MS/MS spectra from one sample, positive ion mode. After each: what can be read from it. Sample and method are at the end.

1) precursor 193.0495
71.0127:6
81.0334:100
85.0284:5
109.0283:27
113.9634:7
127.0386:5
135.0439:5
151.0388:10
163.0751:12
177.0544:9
Composition C10H9O4+; not identified further. Confidence 0.96. Retention 477 s.
Fragment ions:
- 71.0127 C3H3O2+
- 81.0334 C5H5O+
- 85.0284 C4H5O2+
- 109.0283 C6H5O2+ (loss of C4H4O2)
- 127.0386 C6H7O3+ (loss of C4H2O)
- 135.0439 C8H7O2+ (loss of C2H2O2)
- 151.0388 C8H7O3+ (loss of C2H2O)

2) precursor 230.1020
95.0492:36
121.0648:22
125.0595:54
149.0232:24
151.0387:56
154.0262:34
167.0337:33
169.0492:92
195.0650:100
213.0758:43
Composition C10H16NO5+; not identified further. Likely class: Benzene and substituted derivatives. Confidence 1.00. Retention 473 s.
Fragment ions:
- 95.0492 C6H7O+
- 121.0648 C8H9O+
- 125.0595 C7H9O2+
- 149.0232 C8H5O3+ (loss of C2H11NO2)
- 151.0387 C8H7O3+ (loss of C2H9NO2)
- 154.0262 C7H6O4+•
- 167.0337 C8H7O4+ (loss of C2H9NO)
- 169.0492 C8H9O4+ (loss of C2H7NO)
- 195.0650 C10H11O4+ (loss of H2O + NH3)
- 213.0758 C10H13O5+ (loss of NH3)

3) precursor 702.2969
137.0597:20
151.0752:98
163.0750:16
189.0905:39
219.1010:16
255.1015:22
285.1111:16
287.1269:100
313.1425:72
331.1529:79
C32H48NO16+; most likely C32H44O16 as [M+NH4]+. No structure assigned. Confidence 0.96. Retention 478 s.
Fragment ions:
- 137.0597 C8H9O2+
- 151.0752 C9H11O2+
- 163.0750 C10H11O2+
- 189.0905 C12H13O2+
- 219.1010 C13H15O3+
- 255.1015 C16H15O3+
- 285.1111 C17H17O4+
- 287.1269 C17H19O4+
- 313.1425 C19H21O4+
- 331.1529 C19H23O5+

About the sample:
Listed for the study as a whole: Aspergillaceae sp., Meruliaceae sp.
Mass spectrometer: Q Exactive Plus
This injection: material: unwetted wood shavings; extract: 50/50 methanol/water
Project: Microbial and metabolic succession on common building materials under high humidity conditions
